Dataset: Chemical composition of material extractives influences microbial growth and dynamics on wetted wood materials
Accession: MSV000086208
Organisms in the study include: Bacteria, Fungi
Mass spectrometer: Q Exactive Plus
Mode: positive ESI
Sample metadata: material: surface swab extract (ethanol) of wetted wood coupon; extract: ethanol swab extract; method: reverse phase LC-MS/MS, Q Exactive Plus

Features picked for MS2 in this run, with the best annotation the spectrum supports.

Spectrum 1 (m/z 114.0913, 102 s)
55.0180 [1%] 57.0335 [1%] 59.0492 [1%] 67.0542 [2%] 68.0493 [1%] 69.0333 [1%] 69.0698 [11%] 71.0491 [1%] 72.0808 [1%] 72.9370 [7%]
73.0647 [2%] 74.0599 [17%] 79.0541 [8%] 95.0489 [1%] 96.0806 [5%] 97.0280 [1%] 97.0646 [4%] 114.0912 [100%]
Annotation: Composition C6H12NO+; not identified further. (p = 1.00).
Assigned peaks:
  m/z 57.0335 C3H5O+ (loss of C3H7N)
  m/z 67.0542 C5H7+ (loss of CH5NO)
  m/z 68.0493 C4H6N+ (loss of C2H6O)
  m/z 69.0333 C4H5O+ (loss of C2H7N)
  m/z 69.0698 C5H9+ (loss of CH3NO)
  m/z 73.0647 C4H9O+ (loss of C2H3N)
  m/z 74.0599 C3H8NO+ (loss of C3H4)
  m/z 79.0541 C6H7+ (loss of H2O + NH3)
  m/z 96.0806 C6H10N+ (loss of H2O)
  m/z 97.0646 C6H9O+ (loss of NH3)
  m/z 114.0912 C6H12NO+ (precursor)

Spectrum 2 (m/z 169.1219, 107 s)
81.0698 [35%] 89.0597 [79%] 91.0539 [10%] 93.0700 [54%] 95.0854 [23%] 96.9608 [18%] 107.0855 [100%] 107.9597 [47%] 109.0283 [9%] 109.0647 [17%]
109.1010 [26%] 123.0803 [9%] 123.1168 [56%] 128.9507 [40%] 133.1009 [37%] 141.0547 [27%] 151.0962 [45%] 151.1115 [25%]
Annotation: Ion C10H17O2+, likely [M+H]+ of C10H16O2; structure open. (p = 0.92).
Assigned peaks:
  m/z 81.0698 C6H9+ (loss of C4H8O2)
  m/z 91.0539 C7H7+ (loss of C3H10O2)
  m/z 93.0700 C7H9+ (loss of C3H8O2)
  m/z 95.0854 C7H11+ (loss of C3H6O2)
  m/z 107.0855 C8H11+ (loss of C2H6O2)
  m/z 109.0647 C7H9O+ (loss of C3H8O)
  m/z 109.1010 C8H13+ (loss of C2H4O2)
  m/z 123.0803 C8H11O+ (loss of C2H6O)
  m/z 123.1168 C9H15+ (loss of CH2O2)
  m/z 133.1009 C10H13+ (loss of 2 H2O)
  m/z 151.1115 C10H15O+ (loss of H2O)

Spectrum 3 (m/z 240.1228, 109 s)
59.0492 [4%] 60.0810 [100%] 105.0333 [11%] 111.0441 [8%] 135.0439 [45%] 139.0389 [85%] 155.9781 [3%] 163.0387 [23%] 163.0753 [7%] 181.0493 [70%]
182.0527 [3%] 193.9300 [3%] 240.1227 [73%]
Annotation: Composition C12H18NO4+; not identified further. Likely class: Carboxylic acids and derivatives. (p = 1.00).
Candidates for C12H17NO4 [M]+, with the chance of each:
  3-(3,4-dihydroxyphenyl)-2-(trimethylazaniumyl)propanoate, C[N+](C)(C)C(Cc1ccc(O)c(O)c1)C(=O)[O-]: 40%
  none of these: 60%
Assigned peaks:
  m/z 60.0810 C3H10N+
  m/z 105.0333 C7H5O+
  m/z 111.0441 C6H7O2+
  m/z 135.0439 C8H7O2+
  m/z 139.0389 C7H7O3+
  m/z 163.0387 C9H7O3+ (loss of C3H11NO)
  m/z 163.0753 C10H11O2+ (loss of C2H7NO2)
  m/z 181.0493 C9H9O4+ (loss of C3H9N)
  m/z 240.1227 C12H18NO4+ (precursor)

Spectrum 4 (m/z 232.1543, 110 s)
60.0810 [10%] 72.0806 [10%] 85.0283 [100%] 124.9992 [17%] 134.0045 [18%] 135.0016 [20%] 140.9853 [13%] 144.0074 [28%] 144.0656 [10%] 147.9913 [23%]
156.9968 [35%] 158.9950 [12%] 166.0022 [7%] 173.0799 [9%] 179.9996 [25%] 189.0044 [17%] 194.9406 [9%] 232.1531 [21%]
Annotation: [M+H]+ of CAR 4:0, C11H21NO4 (rule-based lipid annotation). Branching and the place of the chain on the backbone are not determined.
Assigned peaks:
  m/z 60.0810 C3H10N+
  m/z 72.0806 C4H10N+
  m/z 85.0283 C4H5O2+
  m/z 144.0656 C6H10NO3+ (loss of C5H12O)
  m/z 173.0799 C8H13O4+ (loss of C3H9N)
  m/z 232.1531 C11H22NO4+ (precursor)

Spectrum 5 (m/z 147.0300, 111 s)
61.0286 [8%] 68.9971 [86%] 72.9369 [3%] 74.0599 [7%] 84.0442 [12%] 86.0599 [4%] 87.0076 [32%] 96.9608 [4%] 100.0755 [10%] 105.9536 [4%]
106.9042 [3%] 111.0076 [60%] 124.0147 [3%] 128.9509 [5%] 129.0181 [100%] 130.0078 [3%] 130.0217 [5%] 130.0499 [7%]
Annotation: Composition C5H7O5+; not identified further. Possibly formed in the source. (p = 1.00).
Assigned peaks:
  m/z 61.0286 C2H5O2+ (loss of C3H2O3)
  m/z 68.9971 C3HO2+ (loss of C2H6O3)
  m/z 87.0076 C3H3O3+ (loss of C2H4O2)
  m/z 111.0076 C5H3O3+ (loss of 2 H2O)
  m/z 129.0181 C5H5O4+ (loss of H2O)

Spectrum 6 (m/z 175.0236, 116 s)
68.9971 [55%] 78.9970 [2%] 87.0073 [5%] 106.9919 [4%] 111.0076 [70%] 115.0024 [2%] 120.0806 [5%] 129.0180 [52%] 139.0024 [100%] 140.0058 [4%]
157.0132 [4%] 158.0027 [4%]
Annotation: Composition C6H7O6+; not identified further. Likely class: Carboxylic acids and derivatives. (p = 1.00).
Candidates, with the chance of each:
  Citric acid, O=C(O)CC(O)(CC(=O)O)C(=O)O as [M+H-H2O]+: 30%
  Aconitic acid, O=C(O)C=C(CC(=O)O)C(=O)O as [M+H]+: 11%
  3,4-dihydroxyhexa-2,4-dienedioic acid, O=C(O)C=C(O)C(O)=CC(=O)O as [M+H]+: 5%
  none of these: 54%
Assigned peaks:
  m/z 68.9971 C3HO2+
  m/z 87.0073 C3H3O3+ (loss of C3H4O3)
  m/z 111.0076 C5H3O3+ (loss of CH2O2 + H2O)
  m/z 129.0180 C5H5O4+ (loss of CH2O2)

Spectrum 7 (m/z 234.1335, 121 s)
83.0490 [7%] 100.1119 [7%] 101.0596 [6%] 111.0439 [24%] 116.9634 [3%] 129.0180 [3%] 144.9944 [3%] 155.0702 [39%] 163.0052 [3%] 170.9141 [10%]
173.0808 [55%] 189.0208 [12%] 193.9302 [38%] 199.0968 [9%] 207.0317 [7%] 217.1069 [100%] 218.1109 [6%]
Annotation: Composition C10H20NO5+; not identified further. Likely class: Carboxylic acids and derivatives. (p = 1.00).
Assigned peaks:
  m/z 83.0490 C5H7O+
  m/z 101.0596 C5H9O2+
  m/z 111.0439 C6H7O2+
  m/z 155.0702 C8H11O3+ (loss of C2H9NO2)
  m/z 173.0808 C8H13O4+ (loss of C2H7NO)
  m/z 199.0968 C10H15O4+ (loss of H2O + NH3)
  m/z 217.1069 C10H17O5+ (loss of NH3)

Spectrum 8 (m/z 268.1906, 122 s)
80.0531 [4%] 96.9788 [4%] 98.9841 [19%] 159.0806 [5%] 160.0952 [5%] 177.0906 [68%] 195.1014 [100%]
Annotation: Composition C15H26NO3+; not identified further. (p = 0.99).
Assigned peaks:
  m/z 160.0952 C7H14NO3+
  m/z 195.1014 C11H15O3+ (loss of C4H11N)
